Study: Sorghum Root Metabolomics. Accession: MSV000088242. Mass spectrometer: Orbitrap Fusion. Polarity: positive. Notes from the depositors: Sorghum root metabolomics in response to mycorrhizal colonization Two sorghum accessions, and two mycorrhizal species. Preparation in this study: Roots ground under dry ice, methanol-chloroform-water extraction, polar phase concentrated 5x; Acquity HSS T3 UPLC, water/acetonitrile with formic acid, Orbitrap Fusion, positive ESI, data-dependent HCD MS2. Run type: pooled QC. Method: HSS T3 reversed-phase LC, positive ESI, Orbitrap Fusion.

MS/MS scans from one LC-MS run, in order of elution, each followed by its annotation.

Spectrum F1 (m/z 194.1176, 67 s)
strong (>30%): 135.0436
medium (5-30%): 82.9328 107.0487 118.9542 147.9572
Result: The ion is C11H16NO2+.
Annotated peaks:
135.0436 C8H7O2+ loss of C3H9N
107.0487 C7H7O+ loss of C4H9NO

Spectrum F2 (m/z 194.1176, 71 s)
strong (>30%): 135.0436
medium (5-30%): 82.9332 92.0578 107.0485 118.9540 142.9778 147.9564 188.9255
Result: The ion is C11H16NO2+.
Annotated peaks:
135.0436 C8H7O2+ loss of C3H9N
107.0485 C7H7O+ loss of C4H9NO

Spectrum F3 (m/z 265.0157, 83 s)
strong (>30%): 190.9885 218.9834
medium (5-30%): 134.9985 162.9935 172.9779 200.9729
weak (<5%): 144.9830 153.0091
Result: Unknown.

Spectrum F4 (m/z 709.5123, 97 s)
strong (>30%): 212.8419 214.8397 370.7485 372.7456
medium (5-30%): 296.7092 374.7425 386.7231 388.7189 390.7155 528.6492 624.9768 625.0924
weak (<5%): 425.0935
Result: Unassigned.

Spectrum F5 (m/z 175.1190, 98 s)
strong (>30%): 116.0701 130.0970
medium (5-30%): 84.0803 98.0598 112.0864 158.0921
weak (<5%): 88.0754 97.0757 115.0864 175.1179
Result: Best structure, with high confidence: Arginine, NC(N)=NCCCC(N)C(=O)O (C6H14N4O2, [M+H]+).
Ranked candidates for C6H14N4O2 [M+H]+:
91% Arginine, NC(N)=NCCCC(N)C(=O)O
9% not listed
Annotated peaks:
175.1179 C6H15N4O2+ (precursor)
158.0921 C6H12N3O2+ loss of NH3
130.0970 C5H12N3O+ loss of CH3NO
116.0701 C5H10NO2+ (piece *CCCC(N)C(=O)O)
115.0864 C5H11N2O+ loss of CH4N2O
112.0864 C5H10N3+ loss of CH5NO2
98.0598 C5H8NO+ loss of CH7N3O
97.0757 C5H9N2+ loss of CH6N2O2
88.0754 C4H10NO+ loss of C2H5N3O
84.0803 C5H10N+ loss of CH5N3O2

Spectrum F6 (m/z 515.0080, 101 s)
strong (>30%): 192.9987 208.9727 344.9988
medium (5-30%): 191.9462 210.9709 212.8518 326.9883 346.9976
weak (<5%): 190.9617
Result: No annotation.

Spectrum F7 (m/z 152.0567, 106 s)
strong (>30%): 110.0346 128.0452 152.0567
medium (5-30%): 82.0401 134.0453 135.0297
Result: The ion is C5H6N5O+.
Annotated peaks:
152.0567 C5H6N5O+ (precursor)
135.0297 C5H3N4O+ loss of NH3
134.0453 C5H4N5+ loss of H2O
110.0346 C4H4N3O+ loss of CH2N2
82.0401 C3H4N3+ loss of C2H2N2O

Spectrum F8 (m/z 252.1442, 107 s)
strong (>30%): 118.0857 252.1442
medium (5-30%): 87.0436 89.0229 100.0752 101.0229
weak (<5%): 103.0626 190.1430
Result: Tentative composition C10H22NO6+.
Annotated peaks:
252.1442 C10H22NO6+ (precursor)
190.1430 C9H20NO3+ loss of CH2O3
118.0857 C5H12NO2+ loss of C5H10O4
101.0229 C4H5O3+ loss of C6H17NO3
100.0752 C5H10NO+ loss of C5H12O5
89.0229 C3H5O3+ loss of C7H17NO3
87.0436 C4H7O2+ loss of C6H15NO4

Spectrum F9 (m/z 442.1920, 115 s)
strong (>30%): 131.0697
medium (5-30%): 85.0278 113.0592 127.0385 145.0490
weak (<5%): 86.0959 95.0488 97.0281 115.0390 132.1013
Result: The ion is C17H32NO12+.
Annotated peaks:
145.0490 C6H9O4+
131.0697 C6H11O3+
127.0385 C6H7O3+
113.0592 C6H9O2+
85.0278 C4H5O2+

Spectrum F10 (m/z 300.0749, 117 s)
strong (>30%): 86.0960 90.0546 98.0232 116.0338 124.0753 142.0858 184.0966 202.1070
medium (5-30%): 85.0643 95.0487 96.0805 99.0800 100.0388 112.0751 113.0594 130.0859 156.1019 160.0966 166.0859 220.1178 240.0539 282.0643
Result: Ion C9H18NO8S+, likely [M+H]+ of C9H17NO8S; structure open. Class: Carboxylic acids and derivatives.
Ranked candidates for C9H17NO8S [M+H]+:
14% CC(C)(COS(=O)(=O)O)C(O)C(=O)NCCC(=O)O (in silico)
4% CC(C)(CO)C(OS(=O)(=O)O)C(=O)NCCC(=O)O (in silico)
3% CC(C)(CO)C(O)C(=O)NCCC(=O)OS(=O)(=O)O
79% not listed
Annotated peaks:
282.0643 C9H16NO7S+ loss of H2O
220.1178 C9H18NO5+ loss of SO3
202.1070 C9H16NO4+ loss of H2O4S
160.0966 C7H14NO3+ loss of C2H4O5S
156.1019 C8H14NO2+ loss of CH4O6S
142.0858 C7H12NO2+ loss of C2H6O6S
130.0859 C6H12NO2+ loss of C3H6O6S
124.0753 C7H10NO+ loss of C2H8O7S
116.0338 C4H6NO3+ loss of C5H12O5S
113.0594 C6H9O2+ loss of C3H9NO6S
112.0751 C6H10NO+ loss of C3H8O7S
100.0388 C4H6NO2+
99.0800 C6H11O+
98.0232 C4H4NO2+
96.0805 C6H10N+
95.0487 C6H7O+
90.0546 C3H8NO2+
86.0960 C5H12N+
85.0643 C5H9O+

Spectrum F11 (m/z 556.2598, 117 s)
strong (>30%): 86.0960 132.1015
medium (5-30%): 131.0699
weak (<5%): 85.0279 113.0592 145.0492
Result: Tentative composition C23H42NO14+.
Annotated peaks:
132.1015 C6H14NO2+
131.0699 C6H11O3+
86.0960 C5H12N+

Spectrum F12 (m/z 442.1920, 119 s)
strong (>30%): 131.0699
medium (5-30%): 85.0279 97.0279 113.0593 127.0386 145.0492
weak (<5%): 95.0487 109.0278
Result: The ion is C17H32NO12+.
Annotated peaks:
145.0492 C6H9O4+
131.0699 C6H11O3+
127.0386 C6H7O3+
113.0593 C6H9O2+
97.0279 C5H5O2+
95.0487 C6H7O+
85.0279 C4H5O2+

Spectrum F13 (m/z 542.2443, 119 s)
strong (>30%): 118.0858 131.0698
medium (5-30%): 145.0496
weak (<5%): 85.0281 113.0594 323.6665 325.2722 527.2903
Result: Tentative composition C22H40NO14+.
Annotated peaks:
145.0496 C6H9O4+
131.0698 C6H11O3+
118.0858 C5H12NO2+
113.0594 C6H9O2+
85.0281 C4H5O2+

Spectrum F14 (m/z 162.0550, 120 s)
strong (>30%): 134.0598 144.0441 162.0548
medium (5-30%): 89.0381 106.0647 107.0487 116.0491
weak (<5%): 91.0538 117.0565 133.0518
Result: Ion C9H8NO2+, likely [M+H]+ of C9H7NO2; structure open.
Ranked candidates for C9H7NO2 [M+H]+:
6% Quinoline-4,8-diol, Oc1ccnc2c(O)cccc12
5% quinoline-2,6-diol, Oc1ccc2nc(O)ccc2c1
4% 1,5-isoquinolinediol, O=c1[nH]ccc2c(O)cccc12
4% 4,6-Dihydroxyquinoline, O=c1cc[nH]c2ccc(O)cc12
81% not listed
Annotated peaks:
162.0548 C9H8NO2+ (precursor)
144.0441 C9H6NO+ loss of H2O
134.0598 C8H8NO+ loss of CO
116.0491 C8H6N+ loss of CH2O2
107.0487 C7H7O+ loss of C2HNO
106.0647 C7H8N+ loss of C2O2
89.0381 C7H5+ loss of C2H3NO2

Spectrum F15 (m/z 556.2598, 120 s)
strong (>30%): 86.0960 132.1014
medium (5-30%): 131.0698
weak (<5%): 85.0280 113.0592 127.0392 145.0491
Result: Tentative composition C23H42NO14+.
Annotated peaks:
145.0491 C6H9O4+
132.1014 C6H14NO2+
131.0698 C6H11O3+
86.0960 C5H12N+

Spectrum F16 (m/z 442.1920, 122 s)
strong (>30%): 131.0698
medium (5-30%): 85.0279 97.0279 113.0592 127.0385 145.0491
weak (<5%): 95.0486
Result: Ion C17H32NO12+, likely [M+NH4]+ of C17H28O12; structure open.
Annotated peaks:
145.0491 C6H9O4+
131.0698 C6H11O3+
127.0385 C6H7O3+
113.0592 C6H9O2+
97.0279 C5H5O2+
85.0279 C4H5O2+

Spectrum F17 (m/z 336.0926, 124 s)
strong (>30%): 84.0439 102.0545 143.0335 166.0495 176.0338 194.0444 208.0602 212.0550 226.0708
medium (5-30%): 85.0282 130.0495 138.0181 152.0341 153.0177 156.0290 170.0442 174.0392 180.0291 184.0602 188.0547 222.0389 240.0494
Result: The ion is C12H18NO10+.
Annotated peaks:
240.0494 C10H10NO6+ loss of C2H8O4
226.0708 C10H12NO5+ loss of C2H6O5
222.0389 C10H8NO5+ loss of C2H10O5
212.0550 C9H10NO5+ loss of C3H8O5
208.0602 C10H10NO4+ loss of C2H8O6
194.0444 C9H8NO4+ loss of C3H10O6
188.0547 C7H10NO5+ loss of C5H8O5
184.0602 C8H10NO4+ loss of C4H8O6
180.0291 C8H6NO4+ loss of C4H12O6
176.0338 C9H6NO3+ loss of C3H12O7
174.0392 C6H8NO5+ loss of C6H10O5
170.0442 C7H8NO4+ loss of C5H10O6
166.0495 C8H8NO3+ loss of C4H10O7
156.0290 C6H6NO4+ loss of C6H12O6
153.0177 C7H5O4+ loss of C5H13NO6
152.0341 C7H6NO3+ loss of C5H12O7
143.0335 C6H7O4+ loss of C6H11NO6
138.0181 C6H4NO3+ loss of C6H14O7
130.0495 C5H8NO3+
102.0545 C4H8NO2+
85.0282 C4H5O2+
84.0439 C4H6NO+

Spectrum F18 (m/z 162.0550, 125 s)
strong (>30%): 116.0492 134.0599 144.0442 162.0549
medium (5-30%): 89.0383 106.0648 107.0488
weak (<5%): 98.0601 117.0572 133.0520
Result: The ion is C9H8NO2+.
Annotated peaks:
162.0549 C9H8NO2+ (precursor)
144.0442 C9H6NO+ loss of H2O
134.0599 C8H8NO+ loss of CO
116.0492 C8H6N+ loss of CH2O2
107.0488 C7H7O+ loss of C2HNO
106.0648 C7H8N+ loss of C2O2
89.0383 C7H5+ loss of C2H3NO2

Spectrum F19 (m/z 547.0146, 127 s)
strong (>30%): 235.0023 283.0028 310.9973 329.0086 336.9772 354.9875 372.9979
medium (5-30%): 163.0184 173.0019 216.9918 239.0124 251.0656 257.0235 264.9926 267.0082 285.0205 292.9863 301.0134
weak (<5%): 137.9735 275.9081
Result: No annotation.

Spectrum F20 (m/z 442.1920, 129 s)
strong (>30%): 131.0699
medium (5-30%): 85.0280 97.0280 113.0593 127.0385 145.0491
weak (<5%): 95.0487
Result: Ion C17H32NO12+, likely [M+NH4]+ of C17H28O12; structure open.
Annotated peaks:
145.0491 C6H9O4+
131.0699 C6H11O3+
127.0385 C6H7O3+
113.0593 C6H9O2+
97.0280 C5H5O2+
85.0280 C4H5O2+

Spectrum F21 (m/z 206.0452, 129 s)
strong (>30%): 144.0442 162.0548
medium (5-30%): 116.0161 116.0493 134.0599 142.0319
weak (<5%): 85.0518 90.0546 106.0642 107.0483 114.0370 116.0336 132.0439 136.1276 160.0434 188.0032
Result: Ion C10H8NO4+, likely [M+H]+ of C10H7NO4; structure open. Class: Quinolines and derivatives.
Annotated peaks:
162.0548 C9H8NO2+ loss of CO2
144.0442 C9H6NO+ loss of CH2O3
134.0599 C8H8NO+ loss of C2O3
132.0439 C8H6NO+ loss of C2H2O3
116.0493 C8H6N+ loss of C2H2O4

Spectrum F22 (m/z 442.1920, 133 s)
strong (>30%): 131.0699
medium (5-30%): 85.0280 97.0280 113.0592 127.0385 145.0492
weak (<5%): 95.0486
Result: Ion C17H32NO12+, likely [M+NH4]+ of C17H28O12; structure open.
Annotated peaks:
145.0492 C6H9O4+
131.0699 C6H11O3+
127.0385 C6H7O3+
113.0592 C6H9O2+
97.0280 C5H5O2+
85.0280 C4H5O2+

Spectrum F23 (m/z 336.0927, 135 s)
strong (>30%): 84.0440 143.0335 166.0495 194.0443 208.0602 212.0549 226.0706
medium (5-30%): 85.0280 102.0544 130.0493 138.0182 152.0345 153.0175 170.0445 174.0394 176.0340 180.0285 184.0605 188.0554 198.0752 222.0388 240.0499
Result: The ion is C12H18NO10+.
Annotated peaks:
240.0499 C10H10NO6+ loss of C2H8O4
226.0706 C10H12NO5+ loss of C2H6O5
222.0388 C10H8NO5+ loss of C2H10O5
212.0549 C9H10NO5+ loss of C3H8O5
208.0602 C10H10NO4+ loss of C2H8O6
198.0752 C9H12NO4+ loss of C3H6O6
194.0443 C9H8NO4+ loss of C3H10O6
188.0554 C7H10NO5+ loss of C5H8O5
184.0605 C8H10NO4+ loss of C4H8O6
180.0285 C8H6NO4+ loss of C4H12O6
176.0340 C9H6NO3+ loss of C3H12O7
174.0394 C6H8NO5+ loss of C6H10O5
170.0445 C7H8NO4+ loss of C5H10O6
166.0495 C8H8NO3+ loss of C4H10O7
153.0175 C7H5O4+ loss of C5H13NO6
152.0345 C7H6NO3+ loss of C5H12O7
143.0335 C6H7O4+ loss of C6H11NO6
138.0182 C6H4NO3+ loss of C6H14O7
130.0493 C5H8NO3+
102.0544 C4H8NO2+
85.0280 C4H5O2+
84.0440 C4H6NO+

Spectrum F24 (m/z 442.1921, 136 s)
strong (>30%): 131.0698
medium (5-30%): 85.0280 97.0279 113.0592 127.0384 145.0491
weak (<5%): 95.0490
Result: Ion C17H32NO12+, likely [M+NH4]+ of C17H28O12; structure open.
Annotated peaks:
145.0491 C6H9O4+
131.0698 C6H11O3+
127.0384 C6H7O3+
113.0592 C6H9O2+
97.0279 C5H5O2+
85.0280 C4H5O2+

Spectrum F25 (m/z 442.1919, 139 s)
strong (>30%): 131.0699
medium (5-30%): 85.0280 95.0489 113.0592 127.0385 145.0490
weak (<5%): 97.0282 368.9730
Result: Ion C17H32NO12+, likely [M+NH4]+ of C17H28O12; structure open.
Annotated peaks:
145.0490 C6H9O4+
131.0699 C6H11O3+
127.0385 C6H7O3+
113.0592 C6H9O2+
97.0282 C5H5O2+
95.0489 C6H7O+
85.0280 C4H5O2+
